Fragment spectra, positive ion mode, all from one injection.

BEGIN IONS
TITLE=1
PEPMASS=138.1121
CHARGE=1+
138.1105 100
123.0677 8
121.0855 79 C5H13O3+ (NH3 lost)
121.0647 18
121.0284 7
120.0805 11
120.0445 12
110.0714 5
110.0597 20
103.0751 67 C5H11O2+ (H2O + NH3 lost)
96.0442 27
95.0603 7
89.0595 85 C4H9O2+ (CH7NO lost)
82.0652 8
END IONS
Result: Ion C5H16NO3+, likely [M+NH4]+ of C5H12O3; structure open. RT = 0.5 min.
Chance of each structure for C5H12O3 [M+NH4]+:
42% 2-(2-Methoxyethoxy)ethanol, COCCOCCO
58% other

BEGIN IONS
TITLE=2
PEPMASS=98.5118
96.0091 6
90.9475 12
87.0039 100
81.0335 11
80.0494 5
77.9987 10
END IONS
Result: No annotation. RT = 0.6 min

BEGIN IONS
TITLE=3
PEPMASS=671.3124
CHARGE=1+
671.3120 100 C31H43N8O9+ precursor
600.2755 11 C28H38N7O8+ (C3H5NO lost)
556.2870 17 C27H38N7O6+ (C4H5NO3 lost)
485.2489 7
303.1436 8
263.1014 9 C13H15N2O4+
235.1071 33 C12H15N2O3+
229.1289 10 C9H17N4O3+
175.1185 6 C6H15N4O2+
136.0754 71 C8H10NO+
120.0805 19 C8H10N+
115.0863 8 C5H11N2O+
112.0867 6 C5H10N3+
86.0599 8 C4H8NO+
END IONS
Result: Ion C31H43N8O9+, likely [M+H]+ of C31H42N8O9; structure open. Likely class: Polypeptides. RT = 1.8 min.
Chance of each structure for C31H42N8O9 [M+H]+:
20% CC(NC(=O)C(CCCNC(=N)N)NC(=O)C(Cc1ccc(O)cc1)NC(=O)C(Cc1ccccc1)NC(=O)C(N)CC(=O)O)C(=O)O (in silico)
80% other

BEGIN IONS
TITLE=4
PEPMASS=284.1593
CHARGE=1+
243.1333 83 C11H19N2O4+ (C2H3N lost)
225.1229 10 C11H17N2O3+ (C2H5NO lost)
197.1279 100 C10H17N2O2+ (C3H5NO2 lost)
141.0655 8 C6H9N2O2+ (C7H13NO2 lost)
132.1015 80 C6H14NO2+ (C7H8N2O2 lost)
129.0655 9 C5H9N2O2+ (C8H13NO2 lost)
86.0963 72 C5H12N+ (C8H10N2O4 lost)
84.0443 45 C4H6NO+
END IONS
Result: Tentative composition C13H22N3O4+. Another ion of the same compound would help confirm this. RT = 1.9 min

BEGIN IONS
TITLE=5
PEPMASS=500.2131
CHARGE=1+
500.2120 100 C24H30N5O7+ precursor
440.1805 12 C23H26N3O6+ (CH4N2O lost)
337.1497 25 C15H21N4O5+ (C9H9NO2 lost)
277.1178 12 C14H17N2O4+
273.1332 11
259.1070 29 C14H15N2O3+
231.1123 60 C13H15N2O2+
174.0869 19 C6H12N3O3+
156.0763 41 C6H10N3O2+
136.0754 41 C8H10NO+
128.0815 40 C5H10N3O+
125.0706 46 C6H9N2O+
86.0963 18 C5H12N+
86.0600 21 C4H8NO+
END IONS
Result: Ion C24H30N5O7+, likely [M+H]+ of C24H29N5O7; structure open. RT = 1.9 min.
Chance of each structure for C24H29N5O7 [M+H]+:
15% NC(N)=NCCCC(=O)C(=O)NC(Cc1ccc(O)cc1)C(=O)NC(Cc1ccc(O)cc1)C(=O)O (in silico)
85% other

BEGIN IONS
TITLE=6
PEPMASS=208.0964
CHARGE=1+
208.0951 3 C11H14NO3+ precursor
190.0858 100 C11H12NO2+ (H2O lost)
173.0793 2
149.0230 83 C8H5O3+ (C3H9N lost)
148.0389 45 C8H6NO2+ (C3H8O lost)
130.0285 9
84.9596 4
END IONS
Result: Ion C11H14NO3+, likely [M+H]+ of C11H13NO3; structure open. Likely class: Benzene and substituted derivatives. RT = 2.0 min.
Chance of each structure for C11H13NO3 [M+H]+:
45% 2-(propylcarbamoyl)benzoic acid, CCCNC(=O)c1ccccc1C(=O)O
55% other

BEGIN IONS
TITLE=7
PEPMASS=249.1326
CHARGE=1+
217.1068 56 C10H17O5+ (CH4O lost)
199.0961 6 C10H15O4+ (CH6O2 lost)
187.0960 54 C9H15O4+ (C2H6O2 lost)
173.0804 38 C8H13O4+ (C3H8O2 lost)
161.0806 69 C7H13O4+ (C4H8O2 lost)
155.0700 51 C8H11O3+ (C3H10O3 lost)
143.0699 53 C7H11O3+ (C4H10O3 lost)
129.0543 56 C6H9O3+ (C5H12O3 lost)
115.0751 76 C6H11O2+ (C5H10O4 lost)
111.0438 100 C6H7O2+ (C5H14O4 lost)
101.0596 2
97.0645 12 C6H9O+ (C5H12O5 lost)
83.0491 22 C5H7O+ (C6H14O5 lost)
END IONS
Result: Ion C11H21O6+, likely [M+H]+ of C11H20O6; structure open. RT = 2.4 min.
Chance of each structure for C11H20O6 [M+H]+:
13% 6-O-[2-(2-hydroxyethoxy)ethyl] 1-O-methyl hexanedioate, COC(=O)CCCCC(=O)OCCOCCO (in silico)
4% O=C(O)CCCCCC(=O)OCCOCCO (in silico)
83% other

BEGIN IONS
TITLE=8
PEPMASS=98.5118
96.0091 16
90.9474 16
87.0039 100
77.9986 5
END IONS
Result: Unassigned. RT = 2.5 min

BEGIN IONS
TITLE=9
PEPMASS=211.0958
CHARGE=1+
193.1219 28
175.1482 13
175.1113 12
151.1115 100
149.0594 17 C9H9O2+ (C2H6O2 lost)
147.1165 37
133.1011 13 C10H13+ (CH2O4 lost)
123.1164 17 C9H15+ (C2O4 lost)
123.0804 14 C8H11O+ (C3H4O3 lost)
119.0854 22 C9H11+ (C2H4O4 lost)
109.1010 17 C8H13+ (C3H2O4 lost)
107.0853 17 C8H11+ (C3H4O4 lost)
105.0333 26 C7H5O+ (C4H10O3 lost)
95.0852 13 C7H11+ (C4H4O4 lost)
END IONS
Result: Ion C11H15O4+, likely [M+H]+ of C11H14O4; structure open. RT = 3.2 min

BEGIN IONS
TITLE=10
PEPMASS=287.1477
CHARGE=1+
287.1487 69 C14H23O6+ precursor
199.0959 11 C10H15O4+ (C4H8O2 lost)
190.1257 2
181.0853 6 C10H13O3+ (C4H10O3 lost)
153.0907 8 C9H13O2+ (C5H10O4 lost)
137.0593 4 C8H9O2+ (C6H14O4 lost)
133.0856 86 C6H13O3+ (C8H10O3 lost)
127.0751 8 C7H11O2+ (C7H12O4 lost)
113.0595 12 C6H9O2+ (C8H14O4 lost)
109.0647 6 C7H9O+ (C7H14O5 lost)
107.0701 2
89.0596 100 C4H9O2+ (C10H14O4 lost)
81.0699 4 C6H9+
END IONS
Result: Precursor ion composition C14H23O6+; no structure assigned. RT = 3.2 min

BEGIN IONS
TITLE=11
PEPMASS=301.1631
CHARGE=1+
301.1638 31 C15H25O6+ precursor
257.1377 21 C13H21O5+ (C2H4O lost)
213.1116 100 C11H17O4+ (C4H8O2 lost)
195.1013 38 C11H15O3+ (C4H10O3 lost)
169.0856 39 C9H13O3+ (C6H12O3 lost)
167.1065 21 C10H15O2+ (C5H10O4 lost)
157.0492 23 C7H9O4+ (C8H16O2 lost)
151.0751 43 C9H11O2+ (C6H14O4 lost)
141.0907 4
133.0855 22 C6H13O3+ (C9H12O3 lost)
123.0801 100 C8H11O+ (C7H14O5 lost)
109.0644 10 C7H9O+ (C8H16O5 lost)
95.0854 36 C7H11+
89.0595 26 C4H9O2+
END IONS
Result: Tentative composition C15H25O6+. Another ion of the same compound would help confirm this. RT = 3.6 min

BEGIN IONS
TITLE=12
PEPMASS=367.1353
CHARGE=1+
367.1351 100 C16H24NaO8+ precursor
319.2233 9
281.0990 62 C12H18NaO6+ (C4H6O2 lost)
195.0623 51 C8H12NaO4+ (C8H12O4 lost)
140.0673 8
90.9764 4
END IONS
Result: Composition C16H24NaO8+; not identified further. RT = 3.7 min

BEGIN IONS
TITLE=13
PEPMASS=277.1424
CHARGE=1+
277.1439 3 C16H21O4+ precursor
245.0819 6
235.1686 12
203.0702 2
149.0231 100 C8H5O3+ (C8H16O lost)
135.1169 4
121.1013 5 C9H13+ (C7H8O4 lost)
93.0699 2
END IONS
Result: Composition C16H21O4+; not identified further. Likely class: Benzene and substituted derivatives. RT = 4.2 min

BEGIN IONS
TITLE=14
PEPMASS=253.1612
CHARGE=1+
253.1619 100 C15H25OS+ precursor
225.1481 8
203.1791 17 C15H23+ (H2OS lost)
161.1323 7 C12H17+ (C3H8OS lost)
147.1165 20 C11H15+ (C4H10OS lost)
135.1164 5 C10H15+ (C5H10OS lost)
133.1009 8 C10H13+ (C5H12OS lost)
121.1008 10 C9H13+ (C6H12OS lost)
119.0853 36 C9H11+ (C6H14OS lost)
109.1011 8 C8H13+ (C7H12OS lost)
107.0854 9 C8H11+ (C7H14OS lost)
105.0697 16 C8H9+ (C7H16OS lost)
95.0853 11 C7H11+ (C8H14OS lost)
81.0698 7 C6H9+ (C9H16OS lost)
END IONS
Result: Tentative composition C15H25OS+. RT = 4.4 min

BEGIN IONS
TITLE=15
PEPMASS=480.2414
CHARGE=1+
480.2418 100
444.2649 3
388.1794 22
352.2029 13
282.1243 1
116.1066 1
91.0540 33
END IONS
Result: No confident match or formula. RT = 5.0 min

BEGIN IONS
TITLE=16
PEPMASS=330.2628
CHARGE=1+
312.2885 12
312.2517 34 C18H34NO3+ (H2O lost)
237.2207 12 C16H29O+ (C2H7NO3 lost)
219.2106 14 C16H27+ (C2H9NO4 lost)
210.0990 13
135.1165 16 C10H15+ (C8H21NO4 lost)
121.1010 17 C9H13+
109.1010 10 C8H13+
107.0853 8 C8H11+
97.1010 17 C7H13+
95.0853 14 C7H11+
83.0854 14 C6H11+
81.0699 14 C6H9+
76.0394 100 C2H6NO2+
END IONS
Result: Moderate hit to 3-hydroxyhexadecanoyl glycine, CCCCCCCCCCCCCC(O)CC(=O)NCC(=O)O; C18H35NO4 as [M+H]+. The formula is firmer than the structure. The spectrum does not place double bonds or branches. (Carboxylic acids and derivatives). RT = 5.3 min

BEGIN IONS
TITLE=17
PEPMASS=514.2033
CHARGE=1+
514.2026 100 C25H33NNaO9+ precursor
478.2262 16
422.1400 8 C18H25NNaO9+ (C7H8 lost)
386.1639 24
330.1012 3
316.0854 5
314.2945 4
313.2915 4
312.2883 2
256.2344 3
135.1039 7 C9H13N+•
134.0961 4 C9H12N+
116.1068 3 C6H14NO+
91.0540 36 C7H7+
END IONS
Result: Composition C25H33NNaO9+; not identified further. Another ion of the same compound would help confirm this. RT = 5.3 min

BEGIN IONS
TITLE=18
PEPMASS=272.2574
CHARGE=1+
255.2313 17 C16H31O2+ (NH3 lost)
254.2473 100 C16H32NO+ (H2O lost)
237.2208 38 C16H29O+ (H2O + NH3 lost)
219.2104 44 C16H27+ (2 H2O + NH3 lost)
149.1323 20 C11H17+ (C5H17NO2 lost)
135.1165 27 C10H15+ (C6H19NO2 lost)
121.1010 23 C9H13+ (C7H21NO2 lost)
114.0912 16 C6H12NO+ (C10H22O lost)
109.1010 19 C8H13+ (C8H21NO2 lost)
100.0755 16 C5H10NO+ (C11H24O lost)
97.1010 41 C7H13+ (C9H21NO2 lost)
95.0854 28 C7H11+ (C9H23NO2 lost)
83.0855 55 C6H11+ (C10H23NO2 lost)
81.0699 26 C6H9+ (C10H25NO2 lost)
END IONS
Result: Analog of 16-hydroxypalmitic acid (O=C(O)CCCCCCCCCCCCCCCO); mass difference -0.9840, +HN -O. 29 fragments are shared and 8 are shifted. Likely C16H33NO2, observed as [M+H]+. Probably O replaced by NH (such as acid to amide); the site is not known. Treat the relationship as a lead only. RT = 5.4 min

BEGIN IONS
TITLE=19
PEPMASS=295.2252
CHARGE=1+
279.2307 92
261.2203 29
243.2099 26
165.1269 35 C11H17O+ (C7H14O2 lost)
163.1476 18 C12H19+ (C6H12O3 lost)
153.1269 16 C10H17O+ (C8H14O2 lost)
147.1163 85 C11H15+ (C7H16O3 lost)
135.1163 18 C10H15+ (C8H16O3 lost)
123.1164 18 C9H15+ (C9H16O3 lost)
121.1007 21 C9H13+ (C9H18O3 lost)
109.1008 36 C8H13+ (C10H18O3 lost)
99.0801 100 C6H11O+ (C12H20O2 lost)
95.0852 77 C7H11+
81.0698 70 C6H9+
END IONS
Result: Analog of FA 18:2;O; mass difference -2.0157, -H2. (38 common, 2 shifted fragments) That gives C18H30O3 ([M+H]+). Most simply two fewer hydrogens (one more ring or double bond), position undetermined. RT = 5.5 min

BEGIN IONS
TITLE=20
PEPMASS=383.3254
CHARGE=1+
383.3257 10 C22H43N2O3+ precursor
365.3153 10 C22H41N2O2+ (H2O lost)
347.3047 3
157.0968 2
141.0654 3
115.0862 100 C5H11N2O+
97.0758 2
END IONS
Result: Ion C22H43N2O3+, likely [M+H]+ of C22H42N2O3; structure open. Likely class: Carboxylic acids and derivatives. RT = 5.5 min.
Chance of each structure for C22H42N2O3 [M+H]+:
22% CCCCCCCCCCCCCCC(O)CC(=O)NC1CCCNC1=O (in silico)
78% other

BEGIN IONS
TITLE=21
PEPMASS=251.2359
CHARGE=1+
251.2361 100 C17H31O+ precursor
169.1584 13 C11H21O+ (C6H10 lost)
153.1270 61 C10H17O+ (C7H14 lost)
135.1165 24 C10H15+ (C7H16O lost)
123.1164 12 C9H15+ (C8H16O lost)
121.1009 22 C9H13+ (C8H18O lost)
109.1010 21 C8H13+ (C9H18O lost)
107.0852 20 C8H11+ (C9H20O lost)
97.1010 12 C7H13+ (C10H18O lost)
95.0852 37 C7H11+ (C10H20O lost)
93.0696 18 C7H9+ (C10H22O lost)
83.0854 19 C6H11+ (C11H20O lost)
83.0492 13 C5H7O+ (C12H24 lost)
81.0698 30 C6H9+ (C11H22O lost)
END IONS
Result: Composition C17H31O+; not identified further. RT = 5.6 min

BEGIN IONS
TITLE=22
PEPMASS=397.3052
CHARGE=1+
379.2945 32 C22H39N2O3+ (H2O lost)
338.1847 14
135.1164 13 C10H15+
133.0644 31 C9H9O+
129.0654 100 C5H9N2O2+
121.1008 14 C9H13+
121.0645 15 C8H9O+
119.0852 36 C9H11+
107.0851 11 C8H11+
97.1009 11 C7H13+
95.0852 13 C7H11+
83.0854 12 C6H11+
83.0603 72 C4H7N2+
81.0698 14 C6H9+
END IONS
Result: Tentative composition C22H41N2O4+. RT = 5.6 min

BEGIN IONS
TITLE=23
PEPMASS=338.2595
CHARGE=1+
338.2599 72 C21H37ClN+ precursor
302.2830 100 C21H36N+ (HCl lost)
83.0855 3
80.0494 17 C5H6N+
END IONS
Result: Composition C21H37ClN+; not identified further. RT = 5.7 min

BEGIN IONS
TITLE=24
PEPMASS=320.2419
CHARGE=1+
145.0856 62 C7H13O3+ (C9H21NO2 lost)
113.0593 6 C6H9O2+
96.0442 4
95.0854 5 C7H11+
89.0232 100 C3H5O3+
81.0700 2
END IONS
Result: Tentative composition C16H34NO5+. RT = 5.9 min

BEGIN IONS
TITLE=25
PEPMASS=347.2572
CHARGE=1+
189.1634 42 C14H21+ (C8H14O3 lost)
143.0696 53 C7H11O3+
133.1008 66 C10H13+
131.0851 42 C10H11+
121.1007 60 C9H13+
119.0852 51 C9H11+
109.1009 41 C8H13+
107.0852 46 C8H11+
105.0697 44 C8H9+
95.0853 100 C7H11+
93.0697 55 C7H9+
91.0541 50 C7H7+
81.0699 84 C6H9+
79.0543 48 C6H7+
END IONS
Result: Composition C22H35O3+; not identified further. RT = 5.9 min

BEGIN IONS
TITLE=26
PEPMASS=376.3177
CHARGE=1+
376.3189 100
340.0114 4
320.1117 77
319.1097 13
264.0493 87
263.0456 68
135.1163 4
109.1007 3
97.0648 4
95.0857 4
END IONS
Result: Unassigned. RT = 5.9 min

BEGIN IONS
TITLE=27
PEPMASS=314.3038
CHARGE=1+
314.3040 15 C19H40NO2+ precursor
297.2776 12 C19H37O2+ (NH3 lost)
296.2937 67 C19H38NO+ (H2O lost)
254.2836 100 C17H36N+ (C2H4O2 lost)
123.1163 4
111.1165 4
109.1012 5 C8H13+
97.1009 9 C7H13+
95.0854 6 C7H11+
85.1012 3
83.0856 10 C6H11+
81.0699 3
END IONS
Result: Ion C19H40NO2+, likely [M+H]+ of C19H39NO2; structure open. Likely class: Carboxylic acids and derivatives. RT = 6.1 min.
Chance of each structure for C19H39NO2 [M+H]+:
10% CCCCCCCCCCCCCCC(O)C(C)NC(C)=O (in silico)
90% other

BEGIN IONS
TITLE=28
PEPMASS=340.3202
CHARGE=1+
340.3206 17 C21H42NO2+ precursor
322.3095 69 C21H40NO+ (H2O lost)
302.2828 11
298.3090 24 C19H40NO+ (C2H2O lost)
280.2988 100 C19H38N+ (C2H4O2 lost)
137.1321 2
123.1163 8 C9H15+
111.1166 6 C8H15+
109.1009 20 C8H13+
97.1010 13 C7H13+
95.0853 23 C7H11+
83.0855 16 C6H11+
81.0698 19 C6H9+
76.0759 6 C3H10NO+
END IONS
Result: Ion C21H42NO2+, likely [M+H]+ of C21H41NO2; structure open. RT = 6.3 min.
Chance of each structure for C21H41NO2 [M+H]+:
18% N-[(E,2S,3R)-3-hydroxynonadec-5-en-2-yl]acetamide, CCCCCCCCCCCCCC=CCC(O)C(C)NC(C)=O
82% other

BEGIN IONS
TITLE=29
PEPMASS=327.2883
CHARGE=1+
291.2674 23 C20H35O+ (2 H2O lost)
273.2569 23 C20H33+ (3 H2O lost)
155.1426 20 C10H19O+ (C10H20O2 lost)
137.1319 30 C10H17+ (C10H22O3 lost)
123.1165 46 C9H15+
121.1010 36 C9H13+
111.1166 55 C8H15+
109.1009 71 C8H13+
107.0851 27 C8H11+
97.1009 87 C7H13+
95.0853 100 C7H11+
85.1011 60 C6H13+
83.0855 73 C6H11+
81.0698 88 C6H9+
END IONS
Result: Composition C20H39O3+; not identified further. RT = 6.3 min

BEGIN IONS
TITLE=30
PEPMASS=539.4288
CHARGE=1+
521.4189 81 C32H57O5+ (H2O lost)
503.4095 82 C32H55O4+ (2 H2O lost)
485.3980 48 C32H53O3+ (3 H2O lost)
391.3553 51 C26H47O2+ (C6H12O4 lost)
133.1005 49 C10H13+
129.0542 86 C6H9O3+
121.1007 52 C9H13+
111.0439 80 C6H7O2+
109.1007 56 C8H13+
101.0595 100 C5H9O2+
97.1010 78 C7H13+
95.0853 91 C7H11+
83.0855 82 C6H11+
81.0698 88 C6H9+
END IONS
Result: Tentative composition C32H59O6+. Another ion of the same compound would help confirm this. RT = 6.7 min

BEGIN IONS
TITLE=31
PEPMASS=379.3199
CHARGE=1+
361.3092 87 C24H41O2+ (H2O lost)
263.2361 100 C18H31O+ (C6H12O2 lost)
163.1477 20 C12H19+
149.1321 24 C11H17+
135.1164 30 C10H15+
121.1008 37 C9H13+
109.1009 23 C8H13+
107.0852 29 C8H11+
105.0696 14 C8H9+
95.0853 46 C7H11+
93.0697 41 C7H9+
83.0854 12 C6H11+
81.0698 42 C6H9+
79.0542 19 C6H7+
END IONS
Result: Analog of FA 18:3;O; mass difference +84.0939, +C6H12. (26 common, 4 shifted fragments) Likely C24H42O3, observed as [M+H]+. Suggests C6H12 more (longer chain). The formula is firmer than the structure. RT = 6.8 min

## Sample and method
Source: Homo sapiens
Acquired on: Q Exactive
Material: tooth powder
Clinical group: no disease reported
Method: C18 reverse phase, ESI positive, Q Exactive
Extract: methanol-water (1:1)
Study: phase2 1000 teeth
